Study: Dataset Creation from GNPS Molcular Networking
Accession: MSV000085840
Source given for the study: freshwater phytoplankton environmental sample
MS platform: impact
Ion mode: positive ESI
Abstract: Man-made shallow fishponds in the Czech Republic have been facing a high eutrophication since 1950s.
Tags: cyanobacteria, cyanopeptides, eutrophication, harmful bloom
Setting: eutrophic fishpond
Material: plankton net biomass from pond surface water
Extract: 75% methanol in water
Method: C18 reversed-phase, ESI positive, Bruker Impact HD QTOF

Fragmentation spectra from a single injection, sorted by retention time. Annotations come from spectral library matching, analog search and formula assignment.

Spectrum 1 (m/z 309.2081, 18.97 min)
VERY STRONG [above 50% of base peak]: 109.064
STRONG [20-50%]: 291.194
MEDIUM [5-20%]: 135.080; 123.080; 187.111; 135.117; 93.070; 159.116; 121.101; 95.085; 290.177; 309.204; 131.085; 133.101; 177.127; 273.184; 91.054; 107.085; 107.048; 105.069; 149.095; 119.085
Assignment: The ion is C18H29O4+.
Fragment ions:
- 91.054: C7H7+
- 93.070: C7H9+
- 95.085: C7H11+
- 105.069: C8H9+
- 107.048: C7H7O+
- 107.085: C8H11+
- 109.064: C7H9O+
- 119.085: C9H11+
- 121.101: C9H13+
- 123.080: C8H11O+
- 131.085: C10H11+
- 133.101: C10H13+
- 135.080: C9H11O+
- 135.117: C10H15+
- 149.095: C10H13O+
- 159.116: C12H15+
- 177.127: C12H17O+
- 273.184: C18H25O2+
- 291.194: C18H27O3+
- 309.204: C18H29O4+ precursor

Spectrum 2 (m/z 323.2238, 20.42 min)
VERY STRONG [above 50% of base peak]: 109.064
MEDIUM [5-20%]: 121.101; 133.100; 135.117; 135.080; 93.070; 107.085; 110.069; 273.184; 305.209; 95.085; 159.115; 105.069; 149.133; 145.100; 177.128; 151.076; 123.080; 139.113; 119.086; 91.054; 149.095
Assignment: The ion is C19H31O4+.
Fragment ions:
- 91.054: C7H7+
- 93.070: C7H9+
- 95.085: C7H11+
- 105.069: C8H9+
- 107.085: C8H11+
- 109.064: C7H9O+
- 119.086: C9H11+
- 121.101: C9H13+
- 123.080: C8H11O+
- 133.100: C10H13+
- 135.080: C9H11O+
- 135.117: C10H15+
- 145.100: C11H13+
- 149.095: C10H13O+
- 149.133: C11H17+
- 151.076: C9H11O2+
- 159.115: C12H15+
- 177.128: C12H17O+
- 273.184: C18H25O2+
- 305.209: C19H29O3+

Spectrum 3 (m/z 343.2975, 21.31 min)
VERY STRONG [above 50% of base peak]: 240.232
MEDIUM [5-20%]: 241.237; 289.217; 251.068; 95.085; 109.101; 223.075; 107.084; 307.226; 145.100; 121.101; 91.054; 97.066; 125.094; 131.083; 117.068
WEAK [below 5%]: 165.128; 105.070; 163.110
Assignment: The ion is C19H39N2O3+.
Fragment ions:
- 91.054: C7H7+
- 95.085: C7H11+
- 97.066: C6H9O+
- 105.070: C8H9+
- 107.084: C8H11+
- 109.101: C8H13+
- 117.068: C9H9+
- 121.101: C9H13+
- 125.094: C8H13O+
- 145.100: C11H13+
- 163.110: C11H15O+
- 240.232: C15H30NO+

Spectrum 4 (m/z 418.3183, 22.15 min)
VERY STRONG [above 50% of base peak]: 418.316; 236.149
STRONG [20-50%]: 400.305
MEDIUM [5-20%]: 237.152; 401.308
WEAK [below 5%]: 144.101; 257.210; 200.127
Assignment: LDGTS 12:0, C22H43NO6, [M+H]+; lyso-DGTS or lyso-DGTA betaine lipid by its class-specific fragments.
Fragment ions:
- 144.101: C7H14NO2+
- 236.149: C10H22NO5+
- 400.305: C22H42NO5+
- 418.316: C22H44NO6+ precursor

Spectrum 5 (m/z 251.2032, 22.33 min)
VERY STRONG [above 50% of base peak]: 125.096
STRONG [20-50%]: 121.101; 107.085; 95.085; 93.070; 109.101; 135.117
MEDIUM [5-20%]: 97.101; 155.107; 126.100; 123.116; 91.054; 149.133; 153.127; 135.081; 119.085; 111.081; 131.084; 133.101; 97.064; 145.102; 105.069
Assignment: The ion is C16H27O2+.
Fragment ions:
- 91.054: C7H7+
- 93.070: C7H9+
- 95.085: C7H11+
- 97.064: C6H9O+
- 97.101: C7H13+
- 105.069: C8H9+
- 107.085: C8H11+
- 109.101: C8H13+
- 111.081: C7H11O+
- 119.085: C9H11+
- 121.101: C9H13+
- 123.116: C9H15+
- 125.096: C8H13O+
- 131.084: C10H11+
- 133.101: C10H13+
- 135.081: C9H11O+
- 135.117: C10H15+
- 149.133: C11H17+
- 153.127: C10H17O+
- 155.107: C9H15O2+

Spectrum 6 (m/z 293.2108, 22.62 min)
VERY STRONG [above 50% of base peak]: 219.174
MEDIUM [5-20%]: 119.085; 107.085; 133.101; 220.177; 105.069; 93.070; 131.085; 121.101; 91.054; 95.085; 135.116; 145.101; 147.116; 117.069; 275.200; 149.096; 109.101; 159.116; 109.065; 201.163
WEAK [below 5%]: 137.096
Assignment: The ion is C18H29O3+.
Fragment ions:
- 91.054: C7H7+
- 93.070: C7H9+
- 95.085: C7H11+
- 105.069: C8H9+
- 107.085: C8H11+
- 109.065: C7H9O+
- 109.101: C8H13+
- 117.069: C9H9+
- 119.085: C9H11+
- 121.101: C9H13+
- 131.085: C10H11+
- 133.101: C10H13+
- 135.116: C10H15+
- 137.096: C9H13O+
- 145.101: C11H13+
- 147.116: C11H15+
- 149.096: C10H13O+
- 159.116: C12H15+
- 201.163: C15H21+
- 219.174: C15H23O+
- 275.200: C18H27O2+

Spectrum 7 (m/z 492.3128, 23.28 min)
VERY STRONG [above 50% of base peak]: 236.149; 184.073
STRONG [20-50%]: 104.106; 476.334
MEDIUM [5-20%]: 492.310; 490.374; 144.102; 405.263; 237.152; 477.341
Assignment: Fragments are those of a lysophosphatidylcholine. Mass fits LPC 16:2, C24H46NO7P, as [M+H]+.
Fragment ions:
- 104.106: C5H14NO+
- 144.102: C7H14NO2+
- 184.073: C5H15NO4P+
- 492.310: C24H47NO7P+ precursor

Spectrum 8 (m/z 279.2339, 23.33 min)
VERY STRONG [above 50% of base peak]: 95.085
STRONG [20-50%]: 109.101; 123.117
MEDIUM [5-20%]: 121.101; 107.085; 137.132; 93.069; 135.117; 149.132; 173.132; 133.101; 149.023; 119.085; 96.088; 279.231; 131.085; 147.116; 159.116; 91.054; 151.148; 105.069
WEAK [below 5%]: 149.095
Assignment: Level 3: C18H30O2 | [M+H]+ | FA 18:3 or isomer.
Fragment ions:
- 91.054: C7H7+
- 93.069: C7H9+
- 95.085: C7H11+
- 105.069: C8H9+
- 107.085: C8H11+
- 109.101: C8H13+
- 119.085: C9H11+
- 121.101: C9H13+
- 123.117: C9H15+
- 131.085: C10H11+
- 133.101: C10H13+
- 135.117: C10H15+
- 137.132: C10H17+
- 147.116: C11H15+
- 149.095: C10H13O+
- 149.132: C11H17+
- 151.148: C11H19+
- 279.231: C18H31O2+ precursor

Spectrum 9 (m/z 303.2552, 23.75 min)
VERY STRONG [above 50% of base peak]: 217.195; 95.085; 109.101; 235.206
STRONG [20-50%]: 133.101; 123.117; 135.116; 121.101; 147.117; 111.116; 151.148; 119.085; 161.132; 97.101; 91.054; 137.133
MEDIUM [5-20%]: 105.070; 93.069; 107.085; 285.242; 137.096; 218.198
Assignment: C17H35O4+; most likely C17H34O4 as [M+H]+. No structure assigned. Likely class: Fatty Acyls.
Chance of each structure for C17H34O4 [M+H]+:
- methyl 10,16-dihydroxyhexadecanoate, COC(=O)CCCCCCCCC(O)CCCCCCO: 0.28
- methyl 9,16-dihydroxyhexadecanoate, COC(=O)CCCCCCCC(O)CCCCCCCO: 0.14
- methyl 7,16-dihydroxyhexadecanoate, COC(=O)CCCCCC(O)CCCCCCCCCO: 0.04
- methyl 8,16-dihydroxyhexadecanoate, COC(=O)CCCCCCC(O)CCCCCCCCO: 0.03
- not listed: 0.51
Fragment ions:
- 91.054: C7H7+
- 93.069: C7H9+
- 95.085: C7H11+
- 97.101: C7H13+
- 105.070: C8H9+
- 107.085: C8H11+
- 109.101: C8H13+
- 111.116: C8H15+
- 119.085: C9H11+
- 121.101: C9H13+
- 123.117: C9H15+
- 133.101: C10H13+
- 135.116: C10H15+
- 137.096: C9H13O+
- 137.133: C10H17+
- 147.117: C11H15+
- 151.148: C11H19+
- 161.132: C12H17+
- 217.195: C16H25+
- 235.206: C16H27O+
- 285.242: C17H33O3+

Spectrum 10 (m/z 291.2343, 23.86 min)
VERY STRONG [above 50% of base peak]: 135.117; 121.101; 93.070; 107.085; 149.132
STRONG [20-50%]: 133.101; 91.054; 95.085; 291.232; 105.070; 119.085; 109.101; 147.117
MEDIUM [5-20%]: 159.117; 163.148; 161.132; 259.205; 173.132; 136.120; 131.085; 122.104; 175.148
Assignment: The ion is C19H31O2+. Likely class: Fatty Acyls.
Fragment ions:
- 91.054: C7H7+
- 93.070: C7H9+
- 95.085: C7H11+
- 105.070: C8H9+
- 107.085: C8H11+
- 109.101: C8H13+
- 119.085: C9H11+
- 121.101: C9H13+
- 131.085: C10H11+
- 133.101: C10H13+
- 135.117: C10H15+
- 147.117: C11H15+
- 149.132: C11H17+
- 159.117: C12H15+
- 161.132: C12H17+
- 163.148: C12H19+
- 173.132: C13H17+
- 175.148: C13H19+
- 259.205: C18H27O+
- 291.232: C19H31O2+ precursor

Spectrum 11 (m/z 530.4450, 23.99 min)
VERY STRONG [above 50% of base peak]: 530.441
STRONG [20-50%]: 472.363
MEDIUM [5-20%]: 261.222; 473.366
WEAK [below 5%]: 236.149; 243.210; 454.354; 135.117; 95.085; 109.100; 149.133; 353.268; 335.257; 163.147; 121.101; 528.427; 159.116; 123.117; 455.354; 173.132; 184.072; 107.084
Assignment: Level 3: LDGTS 20:0 | C30H59NO6 | [M+H]+. Branching and the place of the chain on the backbone are not determined.
Fragment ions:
- 95.085: C7H11+
- 109.100: C8H13+
- 121.101: C9H13+
- 123.117: C9H15+
- 135.117: C10H15+
- 149.133: C11H17+
- 159.116: C12H15+
- 163.147: C12H19+
- 173.132: C13H17+
- 236.149: C10H22NO5+
- 243.210: C18H27+
- 261.222: C18H29O+
- 472.363: C26H50NO6+
- 530.441: C30H60NO6+ precursor

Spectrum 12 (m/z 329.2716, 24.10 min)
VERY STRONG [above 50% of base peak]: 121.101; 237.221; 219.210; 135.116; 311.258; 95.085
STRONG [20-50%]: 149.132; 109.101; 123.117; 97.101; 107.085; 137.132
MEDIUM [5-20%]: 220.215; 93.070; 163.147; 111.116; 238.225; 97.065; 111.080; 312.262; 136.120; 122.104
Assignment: C19H37O4+; most likely C19H36O4 as [M+H]+. No structure assigned.
Fragment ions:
- 93.070: C7H9+
- 95.085: C7H11+
- 97.065: C6H9O+
- 97.101: C7H13+
- 107.085: C8H11+
- 109.101: C8H13+
- 111.080: C7H11O+
- 111.116: C8H15+
- 121.101: C9H13+
- 123.117: C9H15+
- 135.116: C10H15+
- 137.132: C10H17+
- 149.132: C11H17+
- 163.147: C12H19+
- 219.210: C16H27+
- 237.221: C16H29O+
- 311.258: C19H35O3+

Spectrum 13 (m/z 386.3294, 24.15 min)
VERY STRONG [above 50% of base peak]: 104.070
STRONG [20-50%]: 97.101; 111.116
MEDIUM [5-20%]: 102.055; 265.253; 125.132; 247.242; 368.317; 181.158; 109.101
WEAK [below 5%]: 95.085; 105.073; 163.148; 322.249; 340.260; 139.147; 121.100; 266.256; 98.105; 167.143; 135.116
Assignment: The ion is C22H44NO4+.
Fragment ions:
- 95.085: C7H11+
- 97.101: C7H13+
- 102.055: C4H8NO2+
- 104.070: C4H10NO2+
- 109.101: C8H13+
- 111.116: C8H15+
- 125.132: C9H17+
- 163.148: C12H19+
- 181.158: C12H21O+
- 265.253: C18H33O+
- 368.317: C22H42NO3+

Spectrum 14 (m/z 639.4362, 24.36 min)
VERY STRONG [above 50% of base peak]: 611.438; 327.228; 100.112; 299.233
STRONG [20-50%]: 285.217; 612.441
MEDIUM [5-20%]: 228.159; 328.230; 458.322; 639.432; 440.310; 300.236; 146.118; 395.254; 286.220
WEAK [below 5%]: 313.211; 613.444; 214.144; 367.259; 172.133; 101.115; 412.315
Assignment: C33H59N4O8+; most likely C33H58N4O8 as [M+H]+. No structure assigned.
Chance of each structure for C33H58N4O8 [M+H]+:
- Sporidesmolide-I, CC(C)CC1N=C(O)C(C(C)C)N=C(O)C(C(C)C)OC(=O)C(CC(C)C)N(C)C(=O)C(C(C)C)N=C(O)C(C(C)C)OC1=O: 0.23
- CC(C)CC1NC(=O)C(C(C)C)NC(=O)CC(C)COC(=O)C(CC(C)C)N(C)C(=O)C(C(C)C)NC(=O)C(C(C)C)OC1=O: 0.22
- not listed: 0.55
Fragment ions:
- 100.112: C6H14N+
- 146.118: C7H16NO2+
- 172.133: C9H18NO2+
- 214.144: C11H20NO3+
- 228.159: C12H22NO3+
- 285.217: C15H29N2O3+
- 299.233: C16H31N2O3+
- 313.211: C16H29N2O4+
- 327.228: C17H31N2O4+
- 367.259: C20H35N2O4+
- 395.254: C21H35N2O5+
- 440.310: C23H42N3O5+
- 611.438: C32H59N4O7+
- 639.432: C33H59N4O8+ precursor

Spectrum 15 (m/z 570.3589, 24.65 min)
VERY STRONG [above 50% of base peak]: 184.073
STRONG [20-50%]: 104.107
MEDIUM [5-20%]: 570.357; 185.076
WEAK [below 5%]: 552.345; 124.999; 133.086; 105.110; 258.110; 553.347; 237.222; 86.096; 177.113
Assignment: lysophosphatidylcholine; LPC 22:5; C30H52NO7P; [M+H]+. The chain is known only by its carbons and double bonds.
Fragment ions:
- 104.107: C5H14NO+
- 184.073: C5H15NO4P+
- 570.357: C30H53NO7P+ precursor

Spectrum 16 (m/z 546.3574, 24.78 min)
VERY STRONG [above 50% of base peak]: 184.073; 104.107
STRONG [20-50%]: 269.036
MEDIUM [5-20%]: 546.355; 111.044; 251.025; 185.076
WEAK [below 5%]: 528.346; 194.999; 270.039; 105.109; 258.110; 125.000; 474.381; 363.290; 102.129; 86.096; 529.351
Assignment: Level 3: LPC 20:3 | C28H52NO7P | [M+H]+.
Fragment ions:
- 104.107: C5H14NO+
- 111.044: C6H7O2+
- 184.073: C5H15NO4P+
- 528.346: C28H51NO6P+
- 546.355: C28H53NO7P+ precursor

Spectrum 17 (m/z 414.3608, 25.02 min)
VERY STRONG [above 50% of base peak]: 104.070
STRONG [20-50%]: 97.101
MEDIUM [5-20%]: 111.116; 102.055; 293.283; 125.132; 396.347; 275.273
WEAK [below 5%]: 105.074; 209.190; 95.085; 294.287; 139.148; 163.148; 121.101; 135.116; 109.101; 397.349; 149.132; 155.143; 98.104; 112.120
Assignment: The ion is C24H48NO4+. Likely class: Carboxylic acids and derivatives.
Fragment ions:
- 97.101: C7H13+
- 102.055: C4H8NO2+
- 104.070: C4H10NO2+
- 111.116: C8H15+
- 125.132: C9H17+
- 293.283: C20H37O+
- 396.347: C24H46NO3+

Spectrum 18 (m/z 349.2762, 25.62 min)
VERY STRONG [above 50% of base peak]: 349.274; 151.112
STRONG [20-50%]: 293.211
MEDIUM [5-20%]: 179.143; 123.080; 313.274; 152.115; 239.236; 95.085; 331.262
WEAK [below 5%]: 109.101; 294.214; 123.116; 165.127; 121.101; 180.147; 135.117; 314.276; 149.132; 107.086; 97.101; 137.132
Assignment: The ion is C22H37O3+.
Fragment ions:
- 95.085: C7H11+
- 109.101: C8H13+
- 121.101: C9H13+
- 123.080: C8H11O+
- 123.116: C9H15+
- 151.112: C10H15O+
- 165.127: C11H17O+
- 179.143: C12H19O+
- 239.236: C16H31O+
- 293.211: C18H29O3+
- 331.262: C22H35O2+
- 349.274: C22H37O3+ precursor

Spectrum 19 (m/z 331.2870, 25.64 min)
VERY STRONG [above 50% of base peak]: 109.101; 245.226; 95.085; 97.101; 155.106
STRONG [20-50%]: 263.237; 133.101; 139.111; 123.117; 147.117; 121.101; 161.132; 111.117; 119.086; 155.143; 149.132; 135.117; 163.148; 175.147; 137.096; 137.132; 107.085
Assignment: C19H39O4+; most likely C19H38O4 as [M+H]+. No structure assigned. Likely class: Fatty Acyls.
Fragment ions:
- 95.085: C7H11+
- 97.101: C7H13+
- 107.085: C8H11+
- 109.101: C8H13+
- 111.117: C8H15+
- 119.086: C9H11+
- 121.101: C9H13+
- 123.117: C9H15+
- 133.101: C10H13+
- 135.117: C10H15+
- 137.096: C9H13O+
- 137.132: C10H17+
- 139.111: C9H15O+
- 147.117: C11H15+
- 149.132: C11H17+
- 155.106: C9H15O2+
- 155.143: C10H19O+
- 161.132: C12H17+
- 163.148: C12H19+
- 175.147: C13H19+
- 245.226: C18H29+
- 263.237: C18H31O+

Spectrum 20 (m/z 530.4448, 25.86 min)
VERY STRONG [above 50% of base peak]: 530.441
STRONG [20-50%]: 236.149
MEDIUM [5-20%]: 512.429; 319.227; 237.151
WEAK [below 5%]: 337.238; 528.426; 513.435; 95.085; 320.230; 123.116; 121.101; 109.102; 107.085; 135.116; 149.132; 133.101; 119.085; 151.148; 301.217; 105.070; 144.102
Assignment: Lipid: LDGTS 20:0 (C30H59NO6, [M+H]+). The spectrum gives chain length, not branching or attachment site.
Fragment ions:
- 95.085: C7H11+
- 107.085: C8H11+
- 109.102: C8H13+
- 121.101: C9H13+
- 123.116: C9H15+
- 135.116: C10H15+
- 236.149: C10H22NO5+
- 512.429: C30H58NO5+
- 530.441: C30H60NO6+ precursor

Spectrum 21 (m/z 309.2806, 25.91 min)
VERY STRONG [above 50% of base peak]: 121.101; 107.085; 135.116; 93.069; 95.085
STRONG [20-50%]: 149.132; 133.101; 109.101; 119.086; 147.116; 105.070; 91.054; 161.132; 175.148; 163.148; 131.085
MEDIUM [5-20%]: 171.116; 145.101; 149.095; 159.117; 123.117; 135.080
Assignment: C20H37O2+; most likely C20H36O2 as [M+H]+. No structure assigned.
Fragment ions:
- 91.054: C7H7+
- 93.069: C7H9+
- 95.085: C7H11+
- 105.070: C8H9+
- 107.085: C8H11+
- 109.101: C8H13+
- 119.086: C9H11+
- 121.101: C9H13+
- 123.117: C9H15+
- 131.085: C10H11+
- 133.101: C10H13+
- 135.080: C9H11O+
- 135.116: C10H15+
- 145.101: C11H13+
- 147.116: C11H15+
- 149.095: C10H13O+
- 149.132: C11H17+
- 159.117: C12H15+
- 161.132: C12H17+
- 163.148: C12H19+

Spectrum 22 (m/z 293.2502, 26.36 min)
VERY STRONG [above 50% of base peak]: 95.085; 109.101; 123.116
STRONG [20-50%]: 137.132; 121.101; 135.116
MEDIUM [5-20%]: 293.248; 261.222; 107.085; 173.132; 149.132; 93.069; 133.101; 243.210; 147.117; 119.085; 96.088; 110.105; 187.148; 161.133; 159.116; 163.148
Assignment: C19H33O2+; most likely C19H32O2 as [M+H]+. No structure assigned. Likely class: Fatty Acyls.
Fragment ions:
- 93.069: C7H9+
- 95.085: C7H11+
- 107.085: C8H11+
- 109.101: C8H13+
- 119.085: C9H11+
- 121.101: C9H13+
- 123.116: C9H15+
- 133.101: C10H13+
- 135.116: C10H15+
- 137.132: C10H17+
- 147.117: C11H15+
- 149.132: C11H17+
- 159.116: C12H15+
- 161.133: C12H17+
- 163.148: C12H19+
- 243.210: C18H27+
- 261.222: C18H29O+
- 293.248: C19H33O2+ precursor

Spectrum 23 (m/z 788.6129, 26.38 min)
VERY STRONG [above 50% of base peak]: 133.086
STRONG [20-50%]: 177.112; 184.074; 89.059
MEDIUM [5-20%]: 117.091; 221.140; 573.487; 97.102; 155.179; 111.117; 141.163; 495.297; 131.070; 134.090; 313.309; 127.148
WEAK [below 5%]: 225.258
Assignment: The ion is C40H86NO13+. Likely class: Organooxygen compounds.
Fragment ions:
- 89.059: C4H9O2+
- 97.102: C7H13+
- 111.117: C8H15+
- 117.091: C6H13O2+
- 127.148: C9H19+
- 131.070: C6H11O3+
- 133.086: C6H13O3+
- 141.163: C10H21+
- 155.179: C11H23+
- 177.112: C8H17O4+
- 184.074: C12H10NO+
- 225.258: C16H33+
- 313.309: C20H41O2+

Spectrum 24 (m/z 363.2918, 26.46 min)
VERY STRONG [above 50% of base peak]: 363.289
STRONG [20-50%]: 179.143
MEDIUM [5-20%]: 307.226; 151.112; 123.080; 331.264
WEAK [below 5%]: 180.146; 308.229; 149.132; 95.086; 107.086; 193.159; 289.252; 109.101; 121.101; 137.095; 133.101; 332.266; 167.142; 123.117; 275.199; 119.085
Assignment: Ion formula probably C23H39O3+.
Fragment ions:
- 95.086: C7H11+
- 107.086: C8H11+
- 109.101: C8H13+
- 119.085: C9H11+
- 121.101: C9H13+
- 123.080: C8H11O+
- 123.117: C9H15+
- 133.101: C10H13+
- 137.095: C9H13O+
- 149.132: C11H17+
- 151.112: C10H15O+
- 167.142: C11H19O+
- 179.143: C12H19O+
- 193.159: C13H21O+
- 275.199: C18H27O2+
- 289.252: C20H33O+
- 307.226: C19H31O3+
- 331.264: C22H35O2+
- 363.289: C23H39O3+ precursor

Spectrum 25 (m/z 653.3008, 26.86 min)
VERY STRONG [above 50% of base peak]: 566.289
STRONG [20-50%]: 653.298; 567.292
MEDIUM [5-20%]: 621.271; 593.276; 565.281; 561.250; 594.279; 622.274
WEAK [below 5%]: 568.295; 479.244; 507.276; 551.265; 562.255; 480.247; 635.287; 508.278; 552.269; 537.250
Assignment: C37H41N4O7+; most likely C37H40N4O7 as [M+H]+. No structure assigned. Likely class: Tetrapyrroles and derivatives.
Chance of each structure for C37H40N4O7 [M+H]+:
- C=Cc1c(C)c2cc3nc(c4c5nc(cc6[nH]c(cc1[nH]2)c(C)c6CC)C(C)=C5C(=O)OC4(OC)C(=O)OC)C(CCC(=O)OC)C3C: 0.15
- C=Cc1c(C)c2cc3nc(c(C(=O)C(=O)OC)c4nc(cc5[nH]c(cc1[nH]2)c(C)c5CC)C(C)=C4C(=O)OC)C(CCC(=O)OC)C3C (in silico): 0.05
- not listed: 0.80
Fragment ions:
- 561.250: C34H33N4O4+
- 565.281: C34H37N4O4+
- 566.289: C36H40NO5+
- 593.276: C35H37N4O5+
- 621.271: C36H37N4O6+
- 653.298: C37H41N4O7+ precursor
